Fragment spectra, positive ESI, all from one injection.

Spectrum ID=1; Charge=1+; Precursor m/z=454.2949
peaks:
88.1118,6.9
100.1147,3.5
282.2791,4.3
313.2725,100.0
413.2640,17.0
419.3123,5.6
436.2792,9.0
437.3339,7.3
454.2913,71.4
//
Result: LPE 16:0, C21H44NO7P, [M+H]+; lysophosphatidylethanolamine by its class-specific fragments. The spectrum gives chain length, not branching or attachment site. Elutes at 1.5 min.
Peak assignments: 88.1118 = C5H14N+; 282.2791 = C18H36NO+ (loss of C3H9O6P); 313.2725 = C19H37O3+ (loss of C2H8NO4P); 413.2640 = C19H42O7P+ (loss of C2H3N); 436.2792 = C21H43NO6P+ (loss of H2O); 454.2913 = precursor

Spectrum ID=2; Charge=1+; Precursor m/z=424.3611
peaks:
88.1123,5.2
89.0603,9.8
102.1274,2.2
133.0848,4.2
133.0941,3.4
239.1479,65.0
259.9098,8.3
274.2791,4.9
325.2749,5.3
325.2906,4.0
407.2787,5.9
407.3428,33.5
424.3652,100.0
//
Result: Laureth-5, CCCCCCCCCCCCOCCOCCOCCOCCOCCO or a close isomer (C22H46O6, [M+NH4]+). Estimated probability 0.91. Elutes at 1.1 min.
Peak assignments: 239.1479 = C10H23O6+ (loss of C12H27N); 325.2749 = C20H37O3+ (loss of C2H13NO3); 424.3652 = precursor
Structure candidates for C22H46O6 [M+NH4]+, most likely first: Laureth-5, CCCCCCCCCCCCOCCOCCOCCOCCOCCO (0.37); CCCCCCCCCCC(C)OCCOCCOCCOCCOCCO (0.04); none of these (0.59)

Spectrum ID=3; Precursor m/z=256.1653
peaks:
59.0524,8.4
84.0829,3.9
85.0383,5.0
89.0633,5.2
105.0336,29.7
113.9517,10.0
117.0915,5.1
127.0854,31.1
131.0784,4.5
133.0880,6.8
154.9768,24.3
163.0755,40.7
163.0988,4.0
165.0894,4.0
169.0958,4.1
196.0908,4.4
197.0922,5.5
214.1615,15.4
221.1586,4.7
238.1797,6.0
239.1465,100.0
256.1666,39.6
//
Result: Unknown. Elutes at 0.9 min.

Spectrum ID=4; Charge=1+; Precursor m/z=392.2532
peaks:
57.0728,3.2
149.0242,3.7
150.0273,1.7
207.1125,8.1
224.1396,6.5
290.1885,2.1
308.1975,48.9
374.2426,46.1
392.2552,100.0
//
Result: Likely formula C21H33N3O4 ([M+H]+, ion C21H34N3O4+). Estimated probability 0.98. Elutes at 0.7 min.
Peak assignments: 149.0242 = C8H5O3+; 207.1125 = C11H15N2O2+ (loss of C10H19NO2); 224.1396 = C11H18N3O2+ (loss of C10H16O2); 308.1975 = C16H26N3O3+ (loss of C5H8O); 374.2426 = C21H32N3O3+ (loss of H2O); 392.2552 = precursor
Structure candidates for C21H33N3O4 [M+H]+, most likely first: CC(C)(C)C(=O)Nc1cc(NC(=O)C(C)(C)C)c(O)c(NC(=O)C(C)(C)C)c1 (in silico) (0.04); CC(C)CC(=O)Nc1cc(NC(=O)CC(C)C)c(O)c(NC(=O)CC(C)C)c1 (in silico) (0.04); CCCCC(=O)Nc1cc(NC(=O)CCCC)c(O)c(NC(=O)CCCC)c1 (in silico) (0.03); none of these (0.89)

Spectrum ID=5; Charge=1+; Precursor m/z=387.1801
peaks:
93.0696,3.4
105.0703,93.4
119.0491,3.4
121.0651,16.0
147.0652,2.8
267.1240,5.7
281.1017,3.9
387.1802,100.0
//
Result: Likely formula C22H26O6 ([M+H]+, ion C22H27O6+). Estimated probability 0.90. Elutes at 0.6 min.
Peak assignments: 105.0703 = C8H9+; 121.0651 = C8H9O+; 267.1240 = C14H19O5+ (loss of C8H8O); 281.1017 = C14H17O6+ (loss of C8H10); 387.1802 = precursor
Structure candidates for C22H26O6 [M+H]+, most likely first: Cc1ccc(C2OC3COC(c4ccc(C)cc4)OC3C(C(O)CO)O2)cc1 (0.51); Cc1ccc(C2OCC(C3OC(c4ccc(C)cc4)OC3C(O)CO)O2)cc1 (0.05); Cc1ccc(C2OCC(C(O)C(O)C3COC(c4ccc(C)cc4)O3)O2)cc1 (0.04); none of these (0.40)

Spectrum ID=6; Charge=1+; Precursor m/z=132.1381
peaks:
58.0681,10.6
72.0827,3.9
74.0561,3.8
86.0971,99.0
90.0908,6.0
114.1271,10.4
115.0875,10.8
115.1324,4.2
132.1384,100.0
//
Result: Likely formula C7H17NO ([M+H]+, ion C7H18NO+). Likely class: Organonitrogen compounds. Estimated probability 0.92. Elutes at 1.1 min.
Peak assignments: 86.0971 = C5H12N+ (loss of C2H6O); 90.0908 = C4H12NO+ (loss of C3H6); 114.1271 = C7H16N+ (loss of H2O); 132.1384 = precursor

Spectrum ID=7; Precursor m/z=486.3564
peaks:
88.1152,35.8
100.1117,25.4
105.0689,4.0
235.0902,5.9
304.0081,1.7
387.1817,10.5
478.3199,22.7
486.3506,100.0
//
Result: Unknown. Elutes at 1.2 min.

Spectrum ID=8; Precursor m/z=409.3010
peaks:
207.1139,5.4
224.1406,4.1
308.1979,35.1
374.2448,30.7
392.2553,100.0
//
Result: Not annotated. Elutes at 0.7 min.

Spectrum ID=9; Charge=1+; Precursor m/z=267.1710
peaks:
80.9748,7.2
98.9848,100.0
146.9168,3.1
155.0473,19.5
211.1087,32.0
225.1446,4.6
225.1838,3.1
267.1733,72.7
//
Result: C12H27O4P, seen as [M+H]+; assigned to Tributyl phosphate, CCCCOP(=O)(OCCCC)OCCCC. Likely class: Organic phosphoric acids and derivatives. Estimated probability 0.92. Elutes at 1.1 min.
Peak assignments: 98.9848 = H4O4P+ (loss of C12H24); 155.0473 = C4H12O4P+ (loss of C8H16); 211.1087 = C8H20O4P+ (piece *OP(=O)(OCCCC)OCCCC); 267.1733 = precursor
Structure candidates for C12H27O4P [M+H]+, most likely first: Tributyl phosphate, CCCCOP(=O)(OCCCC)OCCCC (0.92); none of these (0.08)

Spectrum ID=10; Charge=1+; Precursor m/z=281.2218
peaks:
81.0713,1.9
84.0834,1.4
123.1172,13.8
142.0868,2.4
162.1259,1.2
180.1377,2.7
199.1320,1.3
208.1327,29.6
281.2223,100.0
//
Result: Likely formula C16H28N2O2 ([M+H]+, ion C16H29N2O2+). Estimated probability 0.96. Elutes at 0.4 min.
Peak assignments: 123.1172 = C9H15+ (loss of C7H14N2O2); 142.0868 = C7H12NO2+ (loss of C9H17N); 180.1377 = C11H18NO+ (loss of C5H11NO); 208.1327 = C12H18NO2+ (loss of C4H11N); 281.2223 = precursor
Structure candidates for C16H28N2O2 [M+H]+, most likely first: CC(C)C1CC(=O)N(C2CC(C)(C)NC(C)(C)C2)C1=O (0.23); CCCC1CC(=O)N(C2CC(C)(C)NC(C)(C)C2)C1=O (0.08); none of these (0.69)

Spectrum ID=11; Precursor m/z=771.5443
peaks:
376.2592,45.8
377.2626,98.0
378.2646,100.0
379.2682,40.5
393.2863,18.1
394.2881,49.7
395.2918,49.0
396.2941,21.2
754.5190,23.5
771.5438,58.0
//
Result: Unknown. Elutes at 0.6 min.

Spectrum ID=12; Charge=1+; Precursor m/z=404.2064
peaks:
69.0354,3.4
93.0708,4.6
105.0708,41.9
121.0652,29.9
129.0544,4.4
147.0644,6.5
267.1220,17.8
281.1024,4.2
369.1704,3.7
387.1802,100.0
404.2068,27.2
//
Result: Likely formula C22H26O6 ([M+NH4]+, ion C22H30NO6+). Estimated probability 0.99. Elutes at 0.6 min.
Peak assignments: 93.0708 = C7H9+; 105.0708 = C8H9+; 121.0652 = C8H9O+; 129.0544 = C6H9O3+; 147.0644 = C6H11O4+; 267.1220 = C14H19O5+ (loss of C8H11NO); 281.1024 = C14H17O6+ (loss of C8H13N); 387.1802 = C22H27O6+ (loss of NH3); 404.2068 = precursor
Structure candidates for C22H26O6 [M+NH4]+, most likely first: Cc1ccc(C2OC3COC(c4ccc(C)cc4)OC3C(C(O)CO)O2)cc1 (0.47); Cc1cccc(C2OC3COC(c4cccc(C)c4)OC3C(C(O)CO)O2)c1 (0.06); Cc1ccccc1C1OC2COC(c3ccccc3C)OC2C(C(O)CO)O1 (0.05); Cc1ccc(C2OCC(C3OC(c4ccc(C)cc4)OC3C(O)CO)O2)cc1 (0.04); none of these (0.38)

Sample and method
Organism or sample type: Mus musculus
Sample metadata: health: control; material: retina; genotype: db/m; enos background: +/+
Title: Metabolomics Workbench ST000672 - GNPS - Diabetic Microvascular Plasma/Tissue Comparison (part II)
